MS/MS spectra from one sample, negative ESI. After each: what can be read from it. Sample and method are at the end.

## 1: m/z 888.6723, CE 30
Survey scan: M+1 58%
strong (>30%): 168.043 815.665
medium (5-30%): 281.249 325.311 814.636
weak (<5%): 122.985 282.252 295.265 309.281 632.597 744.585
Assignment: Level 3: PC 18:1_21:0 | C47H92NO8P | [M+CH3COO]-. RT = 1045 s.
Peak formulas, by exact mass: 168.043 C4H11NO4P-; 281.249 C18H33O2-; 325.311 C21H41O2-

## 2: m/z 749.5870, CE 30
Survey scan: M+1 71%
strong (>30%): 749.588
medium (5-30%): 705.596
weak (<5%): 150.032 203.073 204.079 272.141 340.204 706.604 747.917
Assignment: Likely formula C52H78O3 ([M-H]-, ion C52H77O3-). Class: Prenol lipids. RT = 1046 s.
Structure candidates for C52H78O3 [M-H]-, most likely first: 4-hydroxy-3-all-trans-nonaprenylbenzoic acid, CC(C)=CCCC(C)=CCCC(C)=CCCC(C)=CCCC(C)=CCCC(C)=CCCC(C)=CCCC(C)=CCCC(C)=CCc1cc(C(=O)O)ccc1O (0.46); other (0.54)
Peak formulas, by exact mass: 150.032 C8H6O3-•; 204.079 C12H12O3-•; 272.141 C17H20O3-•; 340.204 C22H28O3-•; 705.596 C51H77O-; 749.588 C52H77O3- (precursor)

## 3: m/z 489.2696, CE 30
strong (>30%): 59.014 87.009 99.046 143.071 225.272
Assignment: The ion is C24H41O10-. RT = 1047 s.
Peak formulas, by exact mass: 59.014 C2H3O2-; 87.009 C3H3O3-; 99.046 C5H7O2-; 143.071 C7H11O3-

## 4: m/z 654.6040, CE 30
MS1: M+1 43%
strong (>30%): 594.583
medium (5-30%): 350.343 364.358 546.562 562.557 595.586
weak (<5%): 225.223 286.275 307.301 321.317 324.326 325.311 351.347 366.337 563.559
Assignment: Likely formula C38H77NO3 ([M+CH3COO]-, ion C40H80NO5-). RT = 1058 s.
Peak formulas, by exact mass: 350.343 C23H44NO-; 364.358 C24H46NO-; 546.562 C37H72NO-; 562.557 C37H72NO2-; 594.583 C38H76NO3-

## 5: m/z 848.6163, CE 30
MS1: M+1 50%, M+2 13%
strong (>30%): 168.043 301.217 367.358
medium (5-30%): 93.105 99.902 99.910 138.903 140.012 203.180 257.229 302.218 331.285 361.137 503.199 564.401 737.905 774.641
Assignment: Fragments are those of a phosphatidylethanolamine. Mass fits PE 20:5_24:0, C49H88NO8P, as [M-H]-. RT = 1060 s.
Peak formulas, by exact mass: 140.012 C2H7NO4P-; 168.043 C4H11NO4P-; 203.180 C15H23-; 301.217 C20H29O2-; 331.285 C19H39O4-; 367.358 C24H47O2-

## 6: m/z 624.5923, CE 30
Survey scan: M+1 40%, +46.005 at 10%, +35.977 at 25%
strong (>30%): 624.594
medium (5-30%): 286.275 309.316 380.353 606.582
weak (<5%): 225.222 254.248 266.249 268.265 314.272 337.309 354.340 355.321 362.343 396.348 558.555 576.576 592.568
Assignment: The ion is C39H78NO4-. RT = 1061 s.
Peak formulas, by exact mass: 225.222 C15H29O-; 254.248 C16H32NO-; 266.249 C17H32NO-; 268.265 C17H34NO-; 286.275 C17H36NO2-; 309.316 C21H41O-; 355.321 C22H43O3-; 380.353 C24H46NO2-; 396.348 C24H46NO3-; 592.568 C38H74NO3-; 606.582 C39H76NO3-; 624.594 C39H78NO4- (precursor)

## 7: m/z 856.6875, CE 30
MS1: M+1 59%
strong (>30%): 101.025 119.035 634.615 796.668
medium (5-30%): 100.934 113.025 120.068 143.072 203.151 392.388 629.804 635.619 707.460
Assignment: Likely formula C47H91NO8 ([M+CH3COO]-, ion C49H94NO10-). RT = 1062 s.
Peak formulas, by exact mass: 101.025 C4H5O3-; 113.025 C5H5O3-; 119.035 C4H7O4-; 143.072 C7H11O3-; 634.615 C41H80NO3-; 796.668 C47H90NO8-

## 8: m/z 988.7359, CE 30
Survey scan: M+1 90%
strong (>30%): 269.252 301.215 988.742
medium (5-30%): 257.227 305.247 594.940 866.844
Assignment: Unassigned. RT = 1063 s

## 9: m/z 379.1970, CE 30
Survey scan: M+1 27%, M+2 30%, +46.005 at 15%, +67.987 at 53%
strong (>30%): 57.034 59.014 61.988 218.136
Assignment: The ion is C17H31O9-. Another ion of the same compound would help confirm this. RT = 1078 s.
Peak formulas, by exact mass: 57.034 C3H5O-; 59.014 C2H3O2-

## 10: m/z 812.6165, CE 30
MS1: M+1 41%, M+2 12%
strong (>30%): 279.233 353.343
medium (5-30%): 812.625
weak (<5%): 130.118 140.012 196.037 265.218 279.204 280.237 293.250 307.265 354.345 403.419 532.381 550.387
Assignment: phosphatidylethanolamine; PE 18:2_23:0; C46H88NO8P; [M-H]-. Double-bond positions are not determined. RT = 1079 s.
Peak formulas, by exact mass: 279.233 C18H31O2-; 353.343 C23H45O2-; 812.625 C46H87NO8P- (precursor)

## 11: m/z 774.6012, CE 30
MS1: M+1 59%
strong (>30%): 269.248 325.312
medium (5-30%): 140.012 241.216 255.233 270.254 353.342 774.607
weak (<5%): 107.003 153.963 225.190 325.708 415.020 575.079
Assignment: Head-group and chain ions give phosphatidylethanolamine: PE 17:0_21:0, C43H86NO8P, [M-H]-. RT = 1081 s.
Peak formulas, by exact mass: 140.012 C2H7NO4P-; 241.216 C15H29O2-; 255.233 C16H31O2-; 269.248 C17H33O2-; 325.312 C21H41O2-; 353.342 C23H45O2-; 774.607 C43H85NO8P- (precursor)

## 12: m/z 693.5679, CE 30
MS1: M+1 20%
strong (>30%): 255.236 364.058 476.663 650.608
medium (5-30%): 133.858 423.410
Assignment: Unknown. RT = 1089 s

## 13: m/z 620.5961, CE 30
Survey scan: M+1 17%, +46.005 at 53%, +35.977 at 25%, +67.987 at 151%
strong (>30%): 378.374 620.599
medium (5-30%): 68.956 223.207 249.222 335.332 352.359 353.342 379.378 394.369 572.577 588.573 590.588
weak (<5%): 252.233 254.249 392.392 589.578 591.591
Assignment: The ion is C40H78NO3-. RT = 1098 s.
Peak formulas, by exact mass: 223.207 C15H27O-; 249.222 C17H29O-; 254.249 C16H32NO-; 335.332 C23H43O-; 352.359 C23H46NO-; 353.342 C23H45O2-; 378.374 C25H48NO-; 394.369 C25H48NO2-; 572.577 C39H74NO-; 588.573 C39H74NO2-; 590.588 C39H76NO2-; 620.599 C40H78NO3- (precursor)

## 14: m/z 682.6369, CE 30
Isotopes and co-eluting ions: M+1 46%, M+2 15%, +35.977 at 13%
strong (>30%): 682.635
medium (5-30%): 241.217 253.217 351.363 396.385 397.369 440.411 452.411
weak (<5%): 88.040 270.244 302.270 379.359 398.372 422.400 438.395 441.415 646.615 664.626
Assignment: The ion is C42H84NO5-. RT = 1102 s.
Peak formulas, by exact mass: 88.040 C3H6NO2-; 241.217 C15H29O2-; 253.217 C16H29O2-; 270.244 C16H32NO2-; 302.270 C17H36NO3-; 351.363 C24H47O-; 379.359 C25H47O2-; 396.385 C25H50NO2-; 397.369 C25H49O3-; 422.400 C27H52NO2-; 438.395 C27H52NO3-; 440.411 C27H54NO3-; 452.411 C28H54NO3-; 646.615 C42H80NO3-; 664.626 C42H82NO4-; 682.635 C42H84NO5- (precursor)

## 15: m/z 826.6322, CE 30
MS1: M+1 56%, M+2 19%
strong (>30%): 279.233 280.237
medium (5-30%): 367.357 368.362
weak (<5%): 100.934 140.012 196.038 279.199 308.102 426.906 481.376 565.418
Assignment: Head-group and chain ions give phosphatidylethanolamine: PE 18:2_24:0, C47H90NO8P, [M-H]-. RT = 1106 s.
Peak formulas, by exact mass: 279.233 C18H31O2-

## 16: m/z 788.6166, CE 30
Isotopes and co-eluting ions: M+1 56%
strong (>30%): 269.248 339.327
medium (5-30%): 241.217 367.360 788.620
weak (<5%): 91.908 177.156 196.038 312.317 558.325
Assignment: Fragments are those of a phosphatidylethanolamine. Mass fits PE 17:0_22:0, C44H88NO8P, as [M-H]-. RT = 1109 s.
Peak formulas, by exact mass: 196.038 C5H11NO5P-; 241.217 C15H29O2-; 269.248 C17H33O2-; 339.327 C22H43O2-; 788.620 C44H87NO8P- (precursor)

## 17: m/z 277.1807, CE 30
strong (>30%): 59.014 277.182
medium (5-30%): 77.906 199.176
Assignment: The ion is C17H25O3-. Possibly formed in the source. RT = 1110 s.
Peak formulas, by exact mass: 59.014 C2H3O2-; 277.182 C17H25O3- (precursor)

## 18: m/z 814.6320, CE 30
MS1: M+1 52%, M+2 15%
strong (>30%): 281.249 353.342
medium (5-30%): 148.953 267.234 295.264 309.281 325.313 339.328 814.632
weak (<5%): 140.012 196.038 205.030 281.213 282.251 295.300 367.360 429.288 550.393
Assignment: Lipid: PE 18:1_23:0 (C46H90NO8P, [M-H]-). Chain lengths come from the fragments; sn-positions and double-bond positions are open. RT = 1118 s.
Peak formulas, by exact mass: 140.012 C2H7NO4P-; 267.234 C17H31O2-; 281.249 C18H33O2-; 295.264 C19H35O2-; 309.281 C20H37O2-; 339.328 C22H43O2-; 353.342 C23H45O2-; 814.632 C46H89NO8P- (precursor)

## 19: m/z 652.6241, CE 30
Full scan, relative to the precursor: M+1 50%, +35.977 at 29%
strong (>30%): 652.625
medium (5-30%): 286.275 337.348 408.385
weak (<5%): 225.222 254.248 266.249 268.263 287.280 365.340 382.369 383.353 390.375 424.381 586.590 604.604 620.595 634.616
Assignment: The ion is C41H82NO4-. RT = 1121 s.
Peak formulas, by exact mass: 225.222 C15H29O-; 254.248 C16H32NO-; 266.249 C17H32NO-; 286.275 C17H36NO2-; 337.348 C23H45O-; 382.369 C24H48NO2-; 383.353 C24H47O3-; 408.385 C26H50NO2-; 424.381 C26H50NO3-; 604.604 C40H78NO2-; 634.616 C41H80NO3-; 652.625 C41H82NO4- (precursor)

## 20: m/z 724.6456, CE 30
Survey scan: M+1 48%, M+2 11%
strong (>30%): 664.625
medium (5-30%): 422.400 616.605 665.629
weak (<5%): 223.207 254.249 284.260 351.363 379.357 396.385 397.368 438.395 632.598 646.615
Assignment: The ion is C44H86NO6-. RT = 1123 s.
Peak formulas, by exact mass: 422.400 C27H52NO2-; 616.605 C41H78NO2-; 664.625 C42H82NO4-

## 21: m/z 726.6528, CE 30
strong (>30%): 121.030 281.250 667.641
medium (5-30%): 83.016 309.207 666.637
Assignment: Unassigned. RT = 1131 s

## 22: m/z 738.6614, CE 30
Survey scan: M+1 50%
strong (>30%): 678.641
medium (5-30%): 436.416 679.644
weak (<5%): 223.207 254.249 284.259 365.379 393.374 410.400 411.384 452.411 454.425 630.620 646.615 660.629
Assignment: The ion is C45H88NO6-. RT = 1149 s.
Peak formulas, by exact mass: 254.249 C16H32NO-; 365.379 C25H49O-; 436.416 C28H54NO2-; 630.620 C42H80NO2-; 678.641 C43H84NO4-

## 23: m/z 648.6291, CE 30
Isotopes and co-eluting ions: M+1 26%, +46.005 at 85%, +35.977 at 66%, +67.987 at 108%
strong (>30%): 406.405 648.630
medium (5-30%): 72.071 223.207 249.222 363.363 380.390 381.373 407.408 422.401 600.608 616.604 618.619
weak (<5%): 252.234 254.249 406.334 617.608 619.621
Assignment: The ion is C42H82NO3-. RT = 1151 s.
Peak formulas, by exact mass: 223.207 C15H27O-; 249.222 C17H29O-; 254.249 C16H32NO-; 363.363 C25H47O-; 380.390 C25H50NO-; 381.373 C25H49O2-; 406.405 C27H52NO-; 422.401 C27H52NO2-; 600.608 C41H78NO-; 616.604 C41H78NO2-; 618.619 C41H80NO2-; 648.630 C42H82NO3- (precursor)

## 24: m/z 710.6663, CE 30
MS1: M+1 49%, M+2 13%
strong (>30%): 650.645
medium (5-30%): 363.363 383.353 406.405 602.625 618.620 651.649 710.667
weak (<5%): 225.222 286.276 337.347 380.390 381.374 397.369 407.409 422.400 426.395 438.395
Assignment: The ion is C44H88NO5-. RT = 1158 s.
Peak formulas, by exact mass: 363.363 C25H47O-; 383.353 C24H47O3-; 406.405 C27H52NO-; 422.400 C27H52NO2-; 602.625 C41H80NO-; 618.620 C41H80NO2-; 650.645 C42H84NO3-; 710.667 C44H88NO5- (precursor)

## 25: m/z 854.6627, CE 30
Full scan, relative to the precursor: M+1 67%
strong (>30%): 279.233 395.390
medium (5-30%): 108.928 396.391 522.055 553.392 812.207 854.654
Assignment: Likely formula C49H94NO8P ([M-H]-, ion C49H93NO8P-). RT = 1159 s.
Peak formulas, by exact mass: 279.233 C18H31O2-; 395.390 C26H51O2-; 854.654 C49H93NO8P- (precursor)

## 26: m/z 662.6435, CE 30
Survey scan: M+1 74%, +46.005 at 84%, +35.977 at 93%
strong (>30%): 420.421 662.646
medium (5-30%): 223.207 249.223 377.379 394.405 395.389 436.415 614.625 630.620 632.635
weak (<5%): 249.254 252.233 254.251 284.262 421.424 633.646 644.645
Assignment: Likely formula C43H85NO3 ([M-H]-, ion C43H84NO3-). RT = 1174 s.
Peak formulas, by exact mass: 223.207 C15H27O-; 249.223 C17H29O-; 377.379 C26H49O-; 394.405 C26H52NO-; 395.389 C26H51O2-; 420.421 C28H54NO-; 436.415 C28H54NO2-; 614.625 C42H80NO-; 630.620 C42H80NO2-; 632.635 C42H82NO2-; 662.646 C43H84NO3- (precursor)

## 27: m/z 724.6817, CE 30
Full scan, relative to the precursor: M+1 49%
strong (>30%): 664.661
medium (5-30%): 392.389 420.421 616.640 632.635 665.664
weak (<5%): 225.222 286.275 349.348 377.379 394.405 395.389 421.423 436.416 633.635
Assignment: The ion is C45H90NO5-. RT = 1187 s.
Peak formulas, by exact mass: 377.379 C26H49O-; 392.389 C26H50NO-; 420.421 C28H54NO-; 616.640 C42H82NO-; 632.635 C42H82NO2-; 664.661 C43H86NO3-

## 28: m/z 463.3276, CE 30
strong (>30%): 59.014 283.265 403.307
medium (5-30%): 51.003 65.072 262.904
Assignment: The ion is C24H47O8-. Another ion of the same compound would help confirm this. RT = 1193 s.
Peak formulas, by exact mass: 59.014 C2H3O2-; 283.265 C18H35O2-; 403.307 C22H43O6-

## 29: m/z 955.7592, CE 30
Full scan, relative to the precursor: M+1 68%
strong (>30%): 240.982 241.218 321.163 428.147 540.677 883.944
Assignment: Not annotated. RT = 1194 s

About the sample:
Organism or sample type: Caenorhabditis elegans
Acquired on: Thermo Orbitrap ID-X Tribrid
Study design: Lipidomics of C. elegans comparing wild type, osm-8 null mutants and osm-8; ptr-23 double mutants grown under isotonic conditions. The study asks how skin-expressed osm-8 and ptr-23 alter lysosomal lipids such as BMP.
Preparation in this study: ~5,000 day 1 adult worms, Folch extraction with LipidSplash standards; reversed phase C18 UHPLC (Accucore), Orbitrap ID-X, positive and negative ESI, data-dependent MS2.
Medium: NGM plates with OP50, 51 mM NaCl
Method: negative mode lipidomics, C18
Material: whole worms (day 1 adults)
Genotype: wild type
Time: day 1 adult
Title: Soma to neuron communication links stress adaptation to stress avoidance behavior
